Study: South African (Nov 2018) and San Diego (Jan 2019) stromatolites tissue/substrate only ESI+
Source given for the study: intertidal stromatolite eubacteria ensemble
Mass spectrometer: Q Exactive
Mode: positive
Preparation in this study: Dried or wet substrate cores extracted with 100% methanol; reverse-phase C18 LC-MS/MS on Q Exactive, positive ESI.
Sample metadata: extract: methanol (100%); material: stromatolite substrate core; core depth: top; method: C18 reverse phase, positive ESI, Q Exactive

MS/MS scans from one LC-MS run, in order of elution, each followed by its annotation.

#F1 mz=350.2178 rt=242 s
83.0492 (48, C5H7O+), 101.0597 (48, C5H9O2+), 115.0753 (100, C6H11O2+), 119.0702 (4), 133.0858 (14, C6H13O3+), 183.1014 (7, C10H15O3+), 201.1119 (5, C10H17O4+), 215.1277 (7, C11H19O4+), 233.1383 (5, C11H21O5+)
ID: Likely formula C16H28O7 ([M+NH4]+, ion C16H32NO7+).

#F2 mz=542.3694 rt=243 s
100.1121 (6, C6H14N+), 137.0960 (4), 144.1019 (8, C7H14NO2+), 236.1493 (22, C10H22NO5+), 289.2163 (6, C19H29O2+), 506.3476 (4), 514.3742 (3), 524.3581 (100, C29H50NO7+ (H2O lost)), 542.3687 (68, C29H52NO8+ precursor)
ID: Tentative composition C29H52NO8+.

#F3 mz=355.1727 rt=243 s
141.0522 (5, C5H10NaO3+), 237.1098 (45, C11H18NaO4+), 241.1047 (27, C10H18NaO5+), 355.1729 (100, C16H28NaO7+ precursor)
ID: Likely formula C16H28O7 ([M+Na]+, ion C16H28NaO7+).
Structure candidates for C16H28O7 [M+Na]+, most likely first: COC(=O)C(OC(=O)C(OC(=O)C(O)C(C)C)C(C)C)C(C)C, p=9% | CCCCC(O)C(=O)OC(=O)C(CCC)OC(=O)C(O)C(C)C, p=3% | other, p=88%

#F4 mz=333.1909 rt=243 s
83.0493 (58, C5H7O+), 101.0598 (50, C5H9O2+), 115.0754 (100, C6H11O2+), 133.0859 (9, C6H13O3+), 183.1014 (3)
ID: Likely formula C16H28O7 ([M+H]+, ion C16H29O7+). Likely class: Fatty Acyls.

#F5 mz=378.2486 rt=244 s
83.0493 (52, C5H7O+), 101.0598 (50, C5H9O2+), 115.0754 (100, C6H11O2+), 119.0703 (9, C5H11O3+), 133.0860 (24, C6H13O3+), 183.1016 (14, C10H15O3+), 201.1121 (13, C10H17O4+), 215.1281 (15, C11H19O4+), 233.1378 (12, C11H21O5+), 378.2478 (5, C18H36NO7+ precursor)
ID: Likely formula C18H32O7 ([M+NH4]+, ion C18H36NO7+).

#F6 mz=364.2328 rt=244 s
83.0493 (56, C5H7O+), 101.0598 (53, C5H9O2+), 115.0754 (100, C6H11O2+), 119.0703 (7, C5H11O3+), 133.0860 (21, C6H13O3+), 183.1017 (12, C10H15O3+), 201.1123 (10, C10H17O4+), 215.1282 (11, C11H19O4+), 233.1385 (12, C11H21O5+)
ID: Composition C17H34NO7+; not identified further.

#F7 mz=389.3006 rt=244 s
86.0601 (7, C4H8NO+), 102.0550 (8, C4H8NO2+), 109.1013 (4), 113.0710 (100, C5H9N2O+), 114.0551 (33, C5H8NO2+), 131.0815 (34, C5H11N2O2+), 132.0656 (5, C5H10NO3+), 144.0651 (3), 155.0826 (6, C7H11N2O2+), 173.0923 (5, C7H13N2O3+), 223.2075 (3), 335.2685 (9, C20H35N2O2+ (3 H2O lost)), 353.2805 (25, C20H37N2O3+ (2 H2O lost)), 371.2903 (15, C20H39N2O4+ (H2O lost))
ID: Likely formula C20H40N2O5 ([M+H]+, ion C20H41N2O5+). Likely class: Carboxylic acids and derivatives.

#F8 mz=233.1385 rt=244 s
83.0494 (19, C5H7O+), 101.0598 (58, C5H9O2+), 115.0754 (100, C6H11O2+), 133.0861 (8, C6H13O3+), 160.0393 (3), 216.1020 (9)
ID: Likely formula C11H20O5 ([M+H]+, ion C11H21O5+).

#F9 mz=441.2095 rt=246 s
123.0416 (2, C5H8NaO2+), 141.0521 (5, C5H10NaO3+), 223.0941 (34, C10H16NaO4+), 241.1046 (45, C10H18NaO5+), 323.1465 (31, C15H24NaO6+), 341.1570 (30, C15H26NaO7+), 441.2094 (100, C20H34NaO9+ precursor)
ID: Likely formula C20H34O9 ([M+Na]+, ion C20H34NaO9+).

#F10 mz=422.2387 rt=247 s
83.0493 (100, C5H7O+), 87.0441 (15, C4H7O2+), 101.0598 (66, C5H9O2+), 105.0547 (3), 115.0754 (26, C6H11O2+), 119.0703 (12, C5H11O3+), 133.0859 (3), 155.0703 (5, C8H11O3+), 169.0859 (24, C9H13O3+), 183.1016 (8, C10H15O3+), 187.0964 (11, C9H15O4+), 201.1120 (12, C10H17O4+), 219.1228 (7, C10H19O5+), 287.1489 (3)
ID: Likely formula C19H32O9 ([M+NH4]+, ion C19H36NO9+).

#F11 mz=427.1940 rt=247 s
127.0364 (2, C4H8NaO3+), 209.0783 (6, C9H14NaO4+), 213.0733 (5, C8H14NaO5+), 223.0942 (29, C10H16NaO4+), 227.0891 (25, C9H16NaO5+), 237.1099 (7, C11H18NaO4+), 309.1308 (8, C14H22NaO6+), 313.1258 (7, C13H22NaO7+), 323.1465 (32, C15H24NaO6+), 327.1417 (8, C14H24NaO7+), 427.1939 (100, C19H32NaO9+ precursor)
ID: Likely formula C19H32O9 ([M+Na]+, ion C19H32NaO9+).

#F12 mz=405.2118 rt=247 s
83.0493 (100, C5H7O+), 87.0442 (15, C4H7O2+), 101.0598 (67, C5H9O2+), 105.0699 (54, C8H9+), 106.0733 (28), 115.0754 (21, C6H11O2+), 119.0703 (12, C5H11O3+), 121.0648 (27, C8H9O+), 122.0683 (14), 129.0546 (4, C6H9O3+), 147.0652 (4, C6H11O4+), 169.0861 (14, C9H13O3+), 187.0959 (6, C9H15O4+), 201.1120 (8, C10H17O4+)
ID: Likely formula C19H32O9 ([M+H]+, ion C19H33O9+). Another ion of the same compound would help confirm this.

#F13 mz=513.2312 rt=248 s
209.0781 (24, C9H14NaO4+), 223.0942 (13, C10H16NaO4+), 227.0890 (17, C9H16NaO5+), 241.1034 (6), 295.1151 (9, C13H20NaO6+), 309.1310 (34, C14H22NaO6+), 323.1458 (3, C15H24NaO6+), 327.1410 (25, C14H24NaO7+), 341.1583 (3), 395.1684 (11), 409.1826 (5, C19H30NaO8+), 413.1794 (5), 427.1924 (10, C19H32NaO9+ (C4H6O2 lost)), 513.2308 (100, C23H38NaO11+ precursor)
ID: Likely formula C23H38O11 ([M+Na]+, ion C23H38NaO11+).

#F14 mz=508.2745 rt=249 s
83.0493 (100, C5H7O+), 87.0441 (15, C4H7O2+), 101.0598 (48, C5H9O2+), 105.0545 (4), 155.0703 (8, C8H11O3+), 169.0858 (23, C9H13O3+), 173.0806 (5, C8H13O4+), 183.1015 (11, C10H15O3+), 187.0963 (14, C9H15O4+), 201.1124 (4), 205.1074 (4), 273.1331 (5, C13H21O6+), 287.1486 (5, C14H23O6+), 291.1431 (3)
ID: Likely formula C23H38O11 ([M+NH4]+, ion C23H42NO11+). Likely class: Carboxylic acids and derivatives.

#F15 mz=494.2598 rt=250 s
83.0493 (100, C5H7O+), 87.0441 (62, C4H7O2+), 101.0597 (74, C5H9O2+), 105.0547 (8, C4H9O3+), 119.0704 (27, C5H11O3+), 155.0703 (75, C8H11O3+), 169.0859 (47, C9H13O3+), 173.0809 (25, C8H13O4+), 187.0965 (21, C9H15O4+), 201.1124 (11, C10H17O4+), 205.1070 (12, C9H17O5+), 219.1225 (9, C10H19O5+), 273.1329 (17, C13H21O6+), 305.1591 (16, C14H25O7+)
ID: Likely formula C22H36O11 ([M+NH4]+, ion C22H40NO11+). Likely class: Carboxylic acids and derivatives.

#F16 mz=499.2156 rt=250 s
195.0628 (8, C8H12NaO4+), 209.0785 (20, C9H14NaO4+), 213.0734 (16, C8H14NaO5+), 223.0941 (12, C10H16NaO4+), 227.0893 (2, C9H16NaO5+), 295.1154 (12, C13H20NaO6+), 299.1101 (18, C12H20NaO7+), 309.1310 (37, C14H22NaO6+), 313.1260 (11, C13H22NaO7+), 395.1678 (19, C18H28NaO8+), 399.1629 (7, C17H28NaO9+), 499.2150 (100, C22H36NaO11+ precursor)
ID: Likely formula C22H36O11 ([M+Na]+, ion C22H36NaO11+).

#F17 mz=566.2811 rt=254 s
87.0441 (25, C4H7O2+), 101.0598 (11, C5H9O2+), 119.0703 (11, C5H11O3+), 155.0703 (100, C8H11O3+), 173.0809 (19, C8H13O4+), 187.0966 (5, C9H15O4+), 205.1071 (10, C9H17O5+), 241.1072 (12, C12H17O5+), 259.1176 (20, C12H19O6+), 291.1440 (13, C13H23O7+), 345.1544 (8, C16H25O8+), 377.1808 (7, C17H29O9+)
ID: Likely formula C25H40O13 ([M+NH4]+, ion C25H44NO13+). Likely class: Carboxylic acids and derivatives.
Structure candidates for C25H40O13 [M+NH4]+, most likely first: COC(=O)CC(C)OC(=O)CC(C)OC(=O)CC(C)OC(=O)CC(C)OC(=O)CC(C)OC(=O)CC(C)O (in silico), p=16% | other, p=84%

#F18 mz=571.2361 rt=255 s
127.0363 (1), 195.0628 (22, C8H12NaO4+), 209.0785 (17, C9H14NaO4+), 213.0733 (13, C8H14NaO5+), 281.0996 (22, C12H18NaO6+), 295.1153 (31, C13H20NaO6+), 299.1101 (18, C12H20NaO7+), 367.1364 (4, C16H24NaO8+), 381.1519 (23, C17H26NaO8+), 385.1467 (17, C16H26NaO9+), 467.1884 (14, C21H32NaO10+), 471.1832 (6, C20H32NaO11+), 571.2360 (100, C25H40NaO13+ precursor)
ID: Likely formula C25H40O13 ([M+Na]+, ion C25H40NaO13+).
Structure candidates for C25H40O13 [M+Na]+, most likely first: COC(=O)CC(C)OC(=O)CC(C)OC(=O)CC(C)OC(=O)CC(C)OC(=O)CC(C)OC(=O)CC(C)O (in silico), p=18% | CCC(O)C(=O)OC(CC)C(=O)OC(CC)C(=O)OC(CC)C(=O)OC(CC)C(=O)OC(CC)C(=O)OC, p=4% | other, p=78%

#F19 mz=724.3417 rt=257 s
87.0440 (19, C4H7O2+), 155.0703 (100, C8H11O3+), 173.0807 (15, C8H13O4+), 191.0914 (4), 241.1075 (14, C12H17O5+), 259.1176 (18, C12H19O6+), 277.1287 (4, C12H21O7+), 309.9279 (3), 345.1563 (12, C19H23NO5+•), 431.1929 (5, C20H31O10+)
ID: Likely formula C32H50O17 ([M+NH4]+, ion C32H54NO17+). Likely class: Carboxylic acids and derivatives.
Structure candidates for C32H50O17 [M+NH4]+, most likely first: CC(O)CC(=O)OC(C)CC(=O)OC(C)CC(=O)OC(C)CC(=O)OC(C)CC(=O)OC(C)CC(=O)OC(C)CC(=O)OC(C)CC(=O)O (in silico), p=24% | other, p=76%

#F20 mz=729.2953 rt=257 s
195.0631 (29, C8H12NaO4+), 213.0744 (6, C8H14NaO5+), 281.1000 (51, C12H18NaO6+), 299.1095 (10, C12H20NaO7+), 367.1371 (35, C16H24NaO8+), 385.1477 (15), 405.1105 (6), 423.0309 (5), 453.1730 (21, C20H30NaO10+), 471.1846 (10), 625.2407 (6), 640.0685 (5), 663.3582 (7), 729.2935 (100, C32H50NaO17+ precursor)
ID: Likely formula C32H50O17 ([M+Na]+, ion C32H50NaO17+). Likely class: Carboxylic acids and derivatives.
Structure candidates for C32H50O17 [M+Na]+, most likely first: CC(O)CC(=O)OC(C)CC(=O)OC(C)CC(=O)OC(C)CC(=O)OC(C)CC(=O)OC(C)CC(=O)OC(C)CC(=O)OC(C)CC(=O)O (in silico), p=23% | other, p=77%

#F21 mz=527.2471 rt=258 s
123.0415 (2, C5H8NaO2+), 141.0524 (3, C5H10NaO3+), 209.0786 (9, C9H14NaO4+), 223.0942 (27, C10H16NaO4+), 227.0893 (19, C9H16NaO5+), 241.1052 (3, C10H18NaO5+), 309.1302 (11, C14H22NaO6+), 323.1469 (40, C15H24NaO6+), 327.1418 (30, C14H24NaO7+), 341.1572 (5, C15H26NaO7+), 409.1837 (12, C19H30NaO8+), 423.2000 (6), 427.1945 (14), 527.2464 (100, C24H40NaO11+ precursor)
ID: Likely formula C24H40O11 ([M+Na]+, ion C24H40NaO11+).

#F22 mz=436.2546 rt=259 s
83.0494 (100, C5H7O+), 87.0442 (6, C4H7O2+), 101.0598 (43, C5H9O2+), 115.0755 (58, C6H11O2+), 133.0861 (5, C6H13O3+), 169.0860 (9, C9H13O3+), 183.1017 (11, C10H15O3+), 187.0965 (6, C9H15O4+), 201.1123 (4), 215.1281 (8, C11H19O4+), 233.1387 (5, C11H21O5+)
ID: Likely formula C20H34O9 ([M+NH4]+, ion C20H38NO9+).

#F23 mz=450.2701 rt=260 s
83.0494 (100, C5H7O+), 97.0649 (30, C6H9O+), 101.0598 (83, C5H9O2+), 115.0755 (44, C6H11O2+), 119.0705 (5, C5H11O3+), 133.0857 (3), 169.0862 (4, C9H13O3+), 183.1020 (16, C10H15O3+), 187.0957 (3), 197.1169 (11, C11H17O3+), 201.1118 (14, C10H17O4+), 215.1278 (10, C11H19O4+), 219.1230 (6, C10H19O5+), 233.1390 (4)
ID: Likely formula C21H36O9 ([M+NH4]+, ion C21H40NO9+). Likely class: Carboxylic acids and derivatives.

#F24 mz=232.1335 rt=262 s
99.0440 (3), 175.0991 (2), 188.0707 (8, C11H10NO2+ (C3H8 lost)), 203.0940 (33, C12H13NO2+•), 204.1021 (17, C12H14NO2+ (C2H4 lost)), 232.1334 (100, C14H18NO2+ precursor)
ID: [M+H]+ of 7-Diethylamino-4-methylcoumarin (C14H17NO2); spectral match. CCN(CC)c1ccc2c(C)cc(=O)oc2c1. Belongs to Phenylpropanoids and polyketides / Coumarins and derivatives.

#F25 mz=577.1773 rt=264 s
91.8707 (4), 489.1590 (4, C21H29O13+ (C3H4O3 lost)), 490.1671 (12, C21H30O13+•), 509.2706 (22), 517.1551 (10, C22H29O14+ (C2H4O2 lost)), 518.1647 (9), 533.1526 (6, C22H29O15+ (C2H4O lost)), 534.1569 (100, C22H30O15+•), 545.1490 (6, C23H29O15+ (CH4O lost)), 546.1566 (17, C23H30O15+•), 549.1818 (61, C23H33O15+ (CO lost)), 577.1766 (59, C24H33O16+ precursor)
ID: Best formula C24H32O16 as [M+H]+; not identified further.

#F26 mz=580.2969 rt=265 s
83.0493 (78, C5H7O+), 87.0442 (37, C4H7O2+), 101.0598 (38, C5H9O2+), 119.0704 (13, C5H11O3+), 155.0703 (100, C8H11O3+), 169.0860 (38, C9H13O3+), 173.0809 (24, C8H13O4+), 187.0965 (15, C9H15O4+), 205.1071 (10, C9H17O5+), 241.1071 (8, C12H17O5+), 255.1226 (9, C13H19O5+), 259.1176 (14, C12H19O6+), 273.1333 (14, C13H21O6+), 305.1599 (8, C14H25O7+)
ID: Likely formula C26H42O13 ([M+NH4]+, ion C26H46NO13+). Likely class: Carboxylic acids and derivatives.

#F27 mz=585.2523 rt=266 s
195.0631 (9, C8H12NaO4+), 209.0787 (20, C9H14NaO4+), 213.0733 (10, C8H14NaO5+), 223.0943 (6, C10H16NaO4+), 281.0994 (7, C12H18NaO6+), 295.1153 (25, C13H20NaO6+), 299.1105 (12, C12H20NaO7+), 309.1313 (22, C14H22NaO6+), 381.1523 (6, C17H26NaO8+), 385.1479 (6), 395.1677 (18, C18H28NaO8+), 399.1628 (9, C17H28NaO9+), 481.2056 (14), 585.2517 (100, C26H42NaO13+ precursor)
ID: Likely formula C26H42O13 ([M+Na]+, ion C26H42NaO13+).

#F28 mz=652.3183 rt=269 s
87.0442 (21, C4H7O2+), 101.0598 (7, C5H9O2+), 119.0704 (7, C5H11O3+), 155.0704 (100, C8H11O3+), 173.0811 (16, C8H13O4+), 187.0964 (3), 205.1072 (5, C9H17O5+), 241.1073 (13, C12H17O5+), 259.1178 (17, C12H19O6+), 291.1440 (7, C13H23O7+), 345.1548 (11, C16H25O8+), 377.1812 (5, C17H29O9+)
ID: Likely formula C29H46O15 ([M+NH4]+, ion C29H50NO15+). Likely class: Carboxylic acids and derivatives.
Structure candidates for C29H46O15 [M+NH4]+, most likely first: COC(=O)CC(C)OC(=O)CC(C)OC(=O)CC(C)OC(=O)CC(C)OC(=O)CC(C)OC(=O)CC(C)OC(=O)CC(C)O (in silico), p=15% | other, p=85%

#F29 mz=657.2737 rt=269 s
195.0628 (25, C8H12NaO4+), 209.0787 (15, C9H14NaO4+), 213.0734 (11, C8H14NaO5+), 281.0998 (35, C12H18NaO6+), 295.1154 (24, C13H20NaO6+), 299.1103 (13, C12H20NaO7+), 367.1363 (10, C16H24NaO8+), 381.1525 (25, C17H26NaO8+), 385.1465 (15, C16H26NaO9+), 467.1890 (15, C21H32NaO10+), 471.1850 (9), 553.2241 (9, C25H38NaO12+), 557.2206 (4), 657.2733 (100, C29H46NaO15+ precursor)
ID: Likely formula C29H46O15 ([M+Na]+, ion C29H46NaO15+). Likely class: Carboxylic acids and derivatives.
Structure candidates for C29H46O15 [M+Na]+, most likely first: COC(=O)CC(C)OC(=O)CC(C)OC(=O)CC(C)OC(=O)CC(C)OC(=O)CC(C)OC(=O)CC(C)OC(=O)CC(C)O (in silico), p=18% | other, p=82%

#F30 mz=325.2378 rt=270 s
81.0702 (60, C6H9+), 93.0698 (27, C7H9+), 95.0856 (71, C7H11+), 109.1013 (48, C8H13+), 121.1011 (29, C9H13+), 123.1166 (24, C9H15+), 125.0961 (66, C8H13O+), 135.1167 (29, C10H15+), 141.0910 (60, C8H13O2+), 141.1273 (59, C9H17O+), 155.1069 (100, C9H15O2+), 223.2060 (44, C15H27O+), 251.2009 (47, C16H27O2+ (C3H6O2 lost)), 325.2391 (47, C19H33O4+ precursor)
ID: Composition C19H33O4+; not identified further.

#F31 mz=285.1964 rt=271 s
130.0652 (11, C9H8N+), 144.0809 (100, C10H10N+), 156.0809 (52, C11H10N+), 161.1074 (5, C10H13N2+), 169.0886 (4), 170.0966 (7, C12H12N+), 173.1075 (45, C11H13N2+), 200.1070 (6, C13H14NO+ (C5H11N lost)), 212.1436 (60, C15H18N+ (C3H7NO lost)), 217.1338 (31, C13H17N2O+ (C5H8 lost)), 229.1339 (31, C14H17N2O+ (C4H8 lost)), 229.1686 (6), 285.1964 (29, C18H25N2O+ precursor)
ID: Likely formula C18H24N2O ([M+H]+, ion C18H25N2O+). Likely class: Indoles and derivatives.

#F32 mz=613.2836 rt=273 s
209.0786 (15, C9H14NaO4+), 223.0945 (14, C10H16NaO4+), 227.0890 (6, C9H16NaO5+), 241.1050 (8, C10H18NaO5+), 295.1150 (11, C13H20NaO6+), 309.1312 (30, C14H22NaO6+), 323.1479 (10), 327.1421 (13, C14H24NaO7+), 341.1570 (9, C15H26NaO7+), 395.1673 (18, C18H28NaO8+), 409.1833 (10, C19H30NaO8+), 495.2215 (15), 527.2445 (6, C24H40NaO11+ (C4H6O2 lost)), 613.2825 (100, C28H46NaO13+ precursor)
ID: Likely formula C28H46O13 ([M+Na]+, ion C28H46NaO13+). Likely class: Carboxylic acids and derivatives. Another ion of the same compound would help confirm this.

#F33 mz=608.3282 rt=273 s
83.0494 (100, C5H7O+), 87.0443 (9, C4H7O2+), 101.0598 (42, C5H9O2+), 155.0704 (6, C8H11O3+), 169.0863 (19, C9H13O3+), 173.0806 (4, C8H13O4+), 183.1015 (16, C10H15O3+), 187.0972 (6, C9H15O4+), 273.1359 (3), 287.1495 (3)
ID: Likely formula C28H46O13 ([M+NH4]+, ion C28H50NO13+). Likely class: Carboxylic acids and derivatives.
